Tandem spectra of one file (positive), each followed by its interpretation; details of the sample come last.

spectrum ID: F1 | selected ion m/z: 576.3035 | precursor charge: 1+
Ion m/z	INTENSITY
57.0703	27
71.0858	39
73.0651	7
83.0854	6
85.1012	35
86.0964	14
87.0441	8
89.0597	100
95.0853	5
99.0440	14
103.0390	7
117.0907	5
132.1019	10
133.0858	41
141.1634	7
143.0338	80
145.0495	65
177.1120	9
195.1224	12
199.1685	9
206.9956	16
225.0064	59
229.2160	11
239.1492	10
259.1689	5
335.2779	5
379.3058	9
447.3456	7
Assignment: Ion C24H50NO12S+, likely [M+NH4]+ of C24H46O12S; structure open. RT = 5.3 min.
Assigned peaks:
  57.0703 C4H9+
  71.0858 C5H11+
  73.0651 C4H9O+
  83.0854 C6H11+
  85.1012 C6H13+
  87.0441 C4H7O2+
  89.0597 C4H9O2+
  95.0853 C7H11+
  99.0440 C5H7O2+
  103.0390 C4H7O3+
  117.0907 C6H13O2+
  141.1634 C10H21+
  143.0338 C6H7O4+
  145.0495 C6H9O4+
  177.1120 C8H17O4+
  195.1224 C8H19O5+
  199.1685 C12H23O2+
  206.9956 C6H7O6S+
  225.0064 C6H9O7S+
  229.2160 C14H29O2+
  239.1492 C10H23O6+
  259.1689 C17H23O2+
  379.3058 C20H43O6+

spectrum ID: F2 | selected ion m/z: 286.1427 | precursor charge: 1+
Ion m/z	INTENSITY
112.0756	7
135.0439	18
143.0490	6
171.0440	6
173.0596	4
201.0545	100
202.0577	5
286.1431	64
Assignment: Neutral formula C17H19NO3 ([M+H]+); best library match Piperine, SMILES O=C(C=CC=Cc1ccc2c(c1)OCO2)N1CCCCC1. RT = 5.3 min.
Assigned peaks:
  112.0756 C6H10NO+ (piece *C(=O)N1CCCCC1)
  135.0439 C8H7O2+
  143.0490 C10H7O+
  171.0440 C11H7O2+
  173.0596 C11H9O2+ (piece *C=CC=Cc1ccc2c(c1)OCO2)
  201.0545 C12H9O3+ (piece *C(=O)C=CC=Cc1ccc2c(c1)OCO2)
  286.1431 precursor

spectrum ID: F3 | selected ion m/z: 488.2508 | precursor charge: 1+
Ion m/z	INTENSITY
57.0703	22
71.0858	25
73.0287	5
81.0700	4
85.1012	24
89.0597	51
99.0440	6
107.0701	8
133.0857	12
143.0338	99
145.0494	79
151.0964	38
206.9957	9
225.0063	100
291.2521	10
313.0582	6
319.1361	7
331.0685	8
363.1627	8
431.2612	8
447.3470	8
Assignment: Ion C20H42NO10S+, likely [M+NH4]+ of C20H38O10S; structure open. RT = 5.2 min.
Candidates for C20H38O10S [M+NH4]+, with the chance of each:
  8% CCCCCCCCCCOCCOCCOCCOC(=O)CC(C(=O)O)S(=O)(=O)O (in silico)
  6% CCCCCCCCCCOCCOCCOCCOC(=O)C(CC(=O)O)S(=O)(=O)O (in silico)
  86% none of these
Assigned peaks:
  57.0703 C4H9+
  71.0858 C5H11+
  73.0287 C3H5O2+
  81.0700 C6H9+
  85.1012 C6H13+
  89.0597 C4H9O2+
  99.0440 C5H7O2+
  107.0701 C4H11O3+
  143.0338 C6H7O4+
  145.0494 C6H9O4+
  151.0964 C6H15O4+
  206.9957 C6H7O6S+
  225.0063 C6H9O7S+
  291.2521 C16H35O4+
  331.0685 C10H19O10S+

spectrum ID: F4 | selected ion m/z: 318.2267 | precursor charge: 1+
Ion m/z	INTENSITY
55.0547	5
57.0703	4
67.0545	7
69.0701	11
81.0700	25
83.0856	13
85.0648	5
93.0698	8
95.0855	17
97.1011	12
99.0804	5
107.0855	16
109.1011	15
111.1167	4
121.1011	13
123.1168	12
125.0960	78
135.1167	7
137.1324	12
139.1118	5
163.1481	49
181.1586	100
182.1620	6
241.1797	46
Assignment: Ion C16H32NO5+, likely [M+NH4]+ of C16H28O5; structure open. RT = 5.3 min.
Assigned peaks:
  55.0547 C4H7+
  57.0703 C4H9+
  67.0545 C5H7+
  69.0701 C5H9+
  81.0700 C6H9+
  83.0856 C6H11+
  85.0648 C5H9O+
  93.0698 C7H9+
  95.0855 C7H11+
  97.1011 C7H13+
  99.0804 C6H11O+
  107.0855 C8H11+
  109.1011 C8H13+
  111.1167 C8H15+
  123.1168 C9H15+
  125.0960 C8H13O+
  135.1167 C10H15+
  137.1324 C10H17+
  139.1118 C9H15O+
  163.1481 C12H19+
  181.1586 C12H21O+
  241.1797 C14H25O3+ (C2H7NO2 lost)

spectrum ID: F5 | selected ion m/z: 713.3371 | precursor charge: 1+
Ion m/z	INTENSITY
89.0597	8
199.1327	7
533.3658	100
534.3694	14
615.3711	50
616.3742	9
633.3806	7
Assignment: Unknown. RT = 5.3 min

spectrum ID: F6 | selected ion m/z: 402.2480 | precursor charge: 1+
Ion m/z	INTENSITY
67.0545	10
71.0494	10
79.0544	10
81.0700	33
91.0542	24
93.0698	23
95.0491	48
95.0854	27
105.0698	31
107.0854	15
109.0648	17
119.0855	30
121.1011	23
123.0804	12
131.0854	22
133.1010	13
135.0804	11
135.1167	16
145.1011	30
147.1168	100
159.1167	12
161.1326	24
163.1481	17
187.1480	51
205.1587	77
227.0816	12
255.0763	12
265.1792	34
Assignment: Ion C20H36NO7+, likely [M+NH4]+ of C20H32O7; structure open. RT = 5.3 min.
Assigned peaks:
  67.0545 C5H7+
  71.0494 C4H7O+
  79.0544 C6H7+
  81.0700 C6H9+
  91.0542 C7H7+
  93.0698 C7H9+
  95.0491 C6H7O+
  95.0854 C7H11+
  105.0698 C8H9+
  107.0854 C8H11+
  109.0648 C7H9O+
  119.0855 C9H11+
  123.0804 C8H11O+
  131.0854 C10H11+
  135.0804 C9H11O+
  135.1167 C10H15+
  145.1011 C11H13+
  147.1168 C11H15+
  159.1167 C12H15+
  161.1326 C12H17+
  163.1481 C12H19+
  187.1480 C14H19+
  205.1587 C14H21O+
  265.1792 C16H25O3+

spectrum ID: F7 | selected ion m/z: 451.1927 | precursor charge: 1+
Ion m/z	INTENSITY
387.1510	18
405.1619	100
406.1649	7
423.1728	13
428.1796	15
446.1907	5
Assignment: No annotation. RT = 5.4 min

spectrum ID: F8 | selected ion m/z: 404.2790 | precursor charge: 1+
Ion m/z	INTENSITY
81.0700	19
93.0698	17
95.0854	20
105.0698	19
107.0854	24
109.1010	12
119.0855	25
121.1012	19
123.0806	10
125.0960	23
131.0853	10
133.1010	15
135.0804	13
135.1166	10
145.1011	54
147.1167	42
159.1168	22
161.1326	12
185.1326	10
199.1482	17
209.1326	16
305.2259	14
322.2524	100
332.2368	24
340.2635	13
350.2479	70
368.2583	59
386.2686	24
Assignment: Level 3: related to the [M+H]+ ion of 3a-7,12-diketo-cholanic-acid, CC(CCC(=O)O)C1CCC2C3C(=O)CC4CC(O)CCC4(C)C3CC(=O)C12C, with +HN -O (-0.9840 Da). Likely C24H37NO4, observed as [M+H]+. The formula is firmer than the structure. RT = 5.2 min.
Assigned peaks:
  93.0698 C7H9+
  95.0854 C7H11+
  105.0698 C8H9+
  107.0854 C8H11+
  109.1010 C8H13+
  119.0855 C9H11+
  131.0853 C10H11+
  145.1011 C11H13+
  147.1167 C11H15+
  159.1168 C12H15+
  161.1326 C12H17+
  185.1326 C14H17+
  199.1482 C15H19+
  209.1326 C16H17+
  305.2259 C23H29+ (CH9NO4 lost)
  322.2524 C23H32N+ (CH6O4 lost)
  332.2368 C24H30N+ (H8O4 lost)
  340.2635 C23H34NO+ (CH2O2 + H2O lost)
  350.2479 C24H32NO+ (3 H2O lost)
  368.2583 C24H34NO2+ (2 H2O lost)
  386.2686 C24H36NO3+ (H2O lost)

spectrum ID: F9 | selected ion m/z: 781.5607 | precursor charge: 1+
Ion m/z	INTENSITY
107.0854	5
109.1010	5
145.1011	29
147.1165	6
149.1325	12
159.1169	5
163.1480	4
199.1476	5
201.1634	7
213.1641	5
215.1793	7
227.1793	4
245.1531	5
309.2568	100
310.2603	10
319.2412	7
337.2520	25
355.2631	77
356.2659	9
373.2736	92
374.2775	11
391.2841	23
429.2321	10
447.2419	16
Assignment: The ion is C48H77O8+. RT = 5.4 min.
Assigned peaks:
  107.0854 C8H11+
  109.1010 C8H13+
  145.1011 C11H13+
  147.1165 C11H15+
  149.1325 C11H17+
  159.1169 C12H15+
  163.1480 C12H19+
  199.1476 C15H19+
  201.1634 C15H21+
  213.1641 C16H21+
  215.1793 C16H23+
  227.1793 C17H23+
  245.1531 C16H21O2+
  309.2568 C23H33+
  319.2412 C24H31+
  337.2520 C24H33O+
  355.2631 C24H35O2+
  373.2736 C24H37O3+
  391.2841 C24H39O4+

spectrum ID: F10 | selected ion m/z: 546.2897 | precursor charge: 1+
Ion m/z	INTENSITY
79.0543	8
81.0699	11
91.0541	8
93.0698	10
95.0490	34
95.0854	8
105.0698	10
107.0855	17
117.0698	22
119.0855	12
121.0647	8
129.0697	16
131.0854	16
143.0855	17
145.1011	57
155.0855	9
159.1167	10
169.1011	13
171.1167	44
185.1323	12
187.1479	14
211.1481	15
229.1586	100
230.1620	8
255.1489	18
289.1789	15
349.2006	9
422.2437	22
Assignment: Ion C26H44NO11+, likely [M+NH4]+ of C26H40O11; structure open. RT = 5.3 min.
Assigned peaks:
  79.0543 C6H7+
  81.0699 C6H9+
  91.0541 C7H7+
  93.0698 C7H9+
  95.0490 C6H7O+
  95.0854 C7H11+
  105.0698 C8H9+
  107.0855 C8H11+
  117.0698 C9H9+
  119.0855 C9H11+
  121.0647 C8H9O+
  129.0697 C10H9+
  131.0854 C10H11+
  143.0855 C11H11+
  145.1011 C11H13+
  155.0855 C12H11+
  159.1167 C12H15+
  169.1011 C13H13+
  171.1167 C13H15+
  185.1323 C14H17+
  187.1479 C14H19+
  211.1481 C16H19+
  229.1586 C16H21O+
  289.1789 C18H25O3+
  349.2006 C20H29O5+

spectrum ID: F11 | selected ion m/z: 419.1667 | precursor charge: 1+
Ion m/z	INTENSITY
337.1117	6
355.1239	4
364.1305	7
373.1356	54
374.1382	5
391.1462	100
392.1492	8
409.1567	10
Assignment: Unassigned. RT = 5.3 min

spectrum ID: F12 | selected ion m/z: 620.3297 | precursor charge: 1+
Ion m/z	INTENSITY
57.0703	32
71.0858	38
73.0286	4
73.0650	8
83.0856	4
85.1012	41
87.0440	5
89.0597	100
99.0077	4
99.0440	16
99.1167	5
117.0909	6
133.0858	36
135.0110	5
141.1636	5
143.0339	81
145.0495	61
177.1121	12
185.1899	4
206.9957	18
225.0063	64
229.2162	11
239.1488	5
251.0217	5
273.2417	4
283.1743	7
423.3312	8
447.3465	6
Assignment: Ion C26H54NO13S+, likely [M+NH4]+ of C26H50O13S; structure open. RT = 5.3 min.
Candidates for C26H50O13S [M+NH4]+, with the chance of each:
  6% CCCCCCCCCCOCCOCCOCCOCCOCCOCCOC(=O)C(CC(=O)O)S(=O)(=O)O (in silico)
  5% CCCCCCCCCCOCCOCCOCCOCCOCCOCCOC(=O)CC(C(=O)O)S(=O)(=O)O (in silico)
  89% none of these
Assigned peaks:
  57.0703 C4H9+
  71.0858 C5H11+
  73.0286 C3H5O2+
  73.0650 C4H9O+
  83.0856 C6H11+
  85.1012 C6H13+
  87.0440 C4H7O2+
  89.0597 C4H9O2+
  99.0077 C4H3O3+
  99.0440 C5H7O2+
  99.1167 C7H15+
  117.0909 C6H13O2+
  135.0110 C4H7O3S+
  141.1636 C10H21+
  143.0339 C6H7O4+
  145.0495 C6H9O4+
  177.1121 C8H17O4+
  185.1899 C12H25O+
  206.9957 C6H7O6S+
  225.0063 C6H9O7S+
  229.2162 C14H29O2+
  239.1488 C10H23O6+
  251.0217 C8H11O7S+
  273.2417 C16H33O3+
  283.1743 C12H27O7+
  423.3312 C22H47O7+

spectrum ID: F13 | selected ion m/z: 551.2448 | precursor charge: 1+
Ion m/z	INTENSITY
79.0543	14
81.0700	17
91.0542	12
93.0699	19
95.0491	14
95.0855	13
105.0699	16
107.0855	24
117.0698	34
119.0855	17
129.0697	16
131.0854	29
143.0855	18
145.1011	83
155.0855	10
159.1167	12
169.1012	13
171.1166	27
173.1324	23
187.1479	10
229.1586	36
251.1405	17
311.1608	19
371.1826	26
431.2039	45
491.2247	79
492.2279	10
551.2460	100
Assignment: Ion C26H40NaO11+, likely [M+Na]+ of C26H40O11; structure open. RT = 5.3 min.
Assigned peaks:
  79.0543 C6H7+
  81.0700 C6H9+
  91.0542 C7H7+
  93.0699 C7H9+
  95.0491 C6H7O+
  95.0855 C7H11+
  105.0699 C8H9+
  107.0855 C8H11+
  117.0698 C9H9+
  119.0855 C9H11+
  129.0697 C10H9+
  131.0854 C10H11+
  143.0855 C11H11+
  145.1011 C11H13+
  155.0855 C12H11+
  159.1167 C12H15+
  169.1012 C13H13+
  171.1166 C13H15+
  173.1324 C13H17+
  187.1479 C14H19+
  229.1586 C16H21O+
  251.1405 C16H20NaO+
  311.1608 C18H24NaO3+
  371.1826 C20H28NaO5+
  491.2247 C24H36NaO9+ (C2H4O2 lost)
  551.2460 precursor

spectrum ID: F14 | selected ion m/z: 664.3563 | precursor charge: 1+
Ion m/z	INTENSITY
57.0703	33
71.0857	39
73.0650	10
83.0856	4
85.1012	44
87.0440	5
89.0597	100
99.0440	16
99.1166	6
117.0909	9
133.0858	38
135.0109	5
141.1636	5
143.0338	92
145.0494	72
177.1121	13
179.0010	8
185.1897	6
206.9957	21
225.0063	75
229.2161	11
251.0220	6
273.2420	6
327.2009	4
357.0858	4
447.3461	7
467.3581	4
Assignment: Ion C28H58NO14S+, likely [M+NH4]+ of C28H54O14S; structure open. Likely class: Fatty Acyls. RT = 5.3 min.
Candidates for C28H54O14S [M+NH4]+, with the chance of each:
  5% CCCCCCCCCCOCCOCCOCCOCCOCCOCCOCCOC(=O)CC(C(=O)O)S(=O)(=O)O (in silico)
  5% CCCCCCCCCCOCCOCCOCCOCCOCCOCCOCCOC(=O)C(CC(=O)O)S(=O)(=O)O (in silico)
  90% none of these
Assigned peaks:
  57.0703 C4H9+
  71.0857 C5H11+
  73.0650 C4H9O+
  83.0856 C6H11+
  85.1012 C6H13+
  87.0440 C4H7O2+
  89.0597 C4H9O2+
  99.0440 C5H7O2+
  99.1166 C7H15+
  117.0909 C6H13O2+
  135.0109 C4H7O3S+
  141.1636 C10H21+
  143.0338 C6H7O4+
  145.0494 C6H9O4+
  177.1121 C8H17O4+
  179.0010 C5H7O5S+
  185.1897 C12H25O+
  206.9957 C6H7O6S+
  225.0063 C6H9O7S+
  229.2161 C14H29O2+
  251.0220 C8H11O7S+
  273.2420 C16H33O3+
  327.2009 C14H31O8+
  357.0858 C12H21O10S+
  467.3581 C24H51O8+

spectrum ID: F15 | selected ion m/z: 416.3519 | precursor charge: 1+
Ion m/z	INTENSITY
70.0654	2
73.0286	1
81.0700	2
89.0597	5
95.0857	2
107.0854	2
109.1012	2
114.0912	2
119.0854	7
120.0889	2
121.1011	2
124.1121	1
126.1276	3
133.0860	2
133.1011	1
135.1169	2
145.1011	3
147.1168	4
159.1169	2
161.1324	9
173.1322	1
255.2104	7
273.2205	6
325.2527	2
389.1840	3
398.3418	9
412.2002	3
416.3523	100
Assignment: C27H45NO2, [M+H]+: Tomatidine or an isomer (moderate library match). CC1CCC2(NC1)OC1CC3C4CCC5CC(O)CCC5(C)C4CCC3(C)C1C2C. RT = 5.4 min.
Assigned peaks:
  70.0654 C4H8N+
  81.0700 C6H9+
  95.0857 C7H11+
  107.0854 C8H11+
  109.1012 C8H13+
  114.0912 C6H12NO+
  119.0854 C9H11+
  124.1121 C8H14N+
  126.1276 C8H16N+
  135.1169 C10H15+
  145.1011 C11H13+
  147.1168 C11H15+
  159.1169 C12H15+
  161.1324 C12H17+
  173.1322 C13H17+
  255.2104 C19H27+
  273.2205 C19H29O+
  398.3418 C27H44NO+ (H2O lost)
  416.3523 precursor

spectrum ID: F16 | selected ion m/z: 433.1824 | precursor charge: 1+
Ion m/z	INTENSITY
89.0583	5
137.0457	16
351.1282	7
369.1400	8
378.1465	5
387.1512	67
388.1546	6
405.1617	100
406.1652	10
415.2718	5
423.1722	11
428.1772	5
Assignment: Unknown. RT = 5.3 min

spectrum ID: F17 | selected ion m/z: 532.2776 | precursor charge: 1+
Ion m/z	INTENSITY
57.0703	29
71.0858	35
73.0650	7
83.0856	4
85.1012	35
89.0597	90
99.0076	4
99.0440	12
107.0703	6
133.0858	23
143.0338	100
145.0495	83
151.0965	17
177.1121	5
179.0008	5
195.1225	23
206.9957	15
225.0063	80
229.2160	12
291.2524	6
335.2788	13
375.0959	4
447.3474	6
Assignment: Ion C22H46NO11S+, likely [M+NH4]+ of C22H42O11S; structure open. RT = 5.2 min.
Assigned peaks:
  57.0703 C4H9+
  71.0858 C5H11+
  73.0650 C4H9O+
  83.0856 C6H11+
  85.1012 C6H13+
  89.0597 C4H9O2+
  99.0076 C4H3O3+
  99.0440 C5H7O2+
  107.0703 C4H11O3+
  143.0338 C6H7O4+
  145.0495 C6H9O4+
  151.0965 C6H15O4+
  177.1121 C8H17O4+
  179.0008 C5H7O5S+
  195.1225 C8H19O5+
  206.9957 C6H7O6S+
  225.0063 C6H9O7S+
  229.2160 C14H29O2+
  291.2524 C16H35O4+
  335.2788 C18H39O5+
  375.0959 C12H23O11S+

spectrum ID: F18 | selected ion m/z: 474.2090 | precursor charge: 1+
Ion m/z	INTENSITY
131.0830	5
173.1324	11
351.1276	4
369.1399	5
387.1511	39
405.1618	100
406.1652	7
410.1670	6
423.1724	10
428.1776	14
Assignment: No confident match or formula. RT = 5.4 min

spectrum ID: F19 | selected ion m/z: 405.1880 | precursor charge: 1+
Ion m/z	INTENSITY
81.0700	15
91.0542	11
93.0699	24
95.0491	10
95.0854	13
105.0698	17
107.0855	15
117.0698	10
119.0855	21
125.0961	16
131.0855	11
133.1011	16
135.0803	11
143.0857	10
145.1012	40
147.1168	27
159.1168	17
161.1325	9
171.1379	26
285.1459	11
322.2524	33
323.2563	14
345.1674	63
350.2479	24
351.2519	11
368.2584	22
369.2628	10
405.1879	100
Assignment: Ion C20H30NaO7+, likely [M+Na]+ of C20H30O7; structure open. RT = 5.2 min.
Assigned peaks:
  81.0700 C6H9+
  91.0542 C7H7+
  93.0699 C7H9+
  95.0491 C6H7O+
  95.0854 C7H11+
  105.0698 C8H9+
  107.0855 C8H11+
  117.0698 C9H9+
  119.0855 C9H11+
  125.0961 C8H13O+
  131.0855 C10H11+
  135.0803 C9H11O+
  143.0857 C11H11+
  145.1012 C11H13+
  147.1168 C11H15+
  159.1168 C12H15+
  161.1325 C12H17+
  171.1379 C10H19O2+
  285.1459 C16H22NaO3+
  345.1674 C18H26NaO5+ (C2H4O2 lost)
  405.1879 precursor

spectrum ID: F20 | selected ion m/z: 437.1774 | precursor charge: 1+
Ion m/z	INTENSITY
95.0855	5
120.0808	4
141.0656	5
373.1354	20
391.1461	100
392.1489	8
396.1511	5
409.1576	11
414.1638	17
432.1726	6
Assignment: Unassigned. RT = 5.2 min

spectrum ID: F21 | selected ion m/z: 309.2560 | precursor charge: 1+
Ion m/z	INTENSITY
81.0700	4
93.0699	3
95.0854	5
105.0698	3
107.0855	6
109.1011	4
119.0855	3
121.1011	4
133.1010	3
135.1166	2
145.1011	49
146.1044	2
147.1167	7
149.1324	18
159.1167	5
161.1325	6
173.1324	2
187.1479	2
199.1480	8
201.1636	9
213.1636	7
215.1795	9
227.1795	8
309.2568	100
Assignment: The ion is C23H33+. Possibly formed in the source. RT = 5.4 min.
Assigned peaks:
  81.0700 C6H9+
  93.0699 C7H9+
  95.0854 C7H11+
  105.0698 C8H9+
  107.0855 C8H11+
  109.1011 C8H13+
  119.0855 C9H11+
  135.1166 C10H15+
  145.1011 C11H13+
  147.1167 C11H15+
  149.1324 C11H17+
  159.1167 C12H15+
  161.1325 C12H17+
  173.1324 C13H17+
  187.1479 C14H19+
  199.1480 C15H19+
  201.1636 C15H21+
  213.1636 C16H21+ (C7H12 lost)
  215.1795 C16H23+ (C7H10 lost)
  227.1795 C17H23+ (C6H10 lost)
  309.2568 precursor

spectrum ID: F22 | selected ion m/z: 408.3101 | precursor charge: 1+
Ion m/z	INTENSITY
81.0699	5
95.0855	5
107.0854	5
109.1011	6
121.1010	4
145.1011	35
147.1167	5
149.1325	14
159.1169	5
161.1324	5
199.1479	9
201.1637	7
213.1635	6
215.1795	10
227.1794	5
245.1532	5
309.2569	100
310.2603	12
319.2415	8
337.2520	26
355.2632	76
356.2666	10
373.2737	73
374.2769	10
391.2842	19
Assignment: [M+NH4]+ of C24H38O4. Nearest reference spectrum 12-Ketolithocholic acid, C12CCC3CC(O)CCC3(C)C1CC(=O)C1(C)C(C(C)CCC(=O)O)CCC21; the fit is partial, so an isomer is as likely. RT = 5.4 min.
Assigned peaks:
  81.0699 C6H9+
  95.0855 C7H11+
  107.0854 C8H11+
  109.1011 C8H13+
  145.1011 C11H13+
  147.1167 C11H15+
  149.1325 C11H17+
  159.1169 C12H15+
  161.1324 C12H17+
  199.1479 C15H19+
  201.1637 C15H21+
  213.1635 C16H21+
  215.1795 C16H23+
  309.2569 C23H33+ (CH9NO4 lost)
  337.2520 C24H33O+ (H9NO3 lost)
  355.2632 C24H35O2+ (2 H2O + NH3 lost)
  373.2737 C24H37O3+ (H2O + NH3 lost)
  391.2842 C24H39O4+ (NH3 lost)

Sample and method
Sample origin: Homo sapiens
Acquired on: Q Exactive
Study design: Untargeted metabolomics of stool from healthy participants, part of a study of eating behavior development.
Method: C18 RP-UHPLC, Q Exactive, positive mode
Clinical group: healthy
Material: stool
Extract: ethanol-water (9:1)
Dataset: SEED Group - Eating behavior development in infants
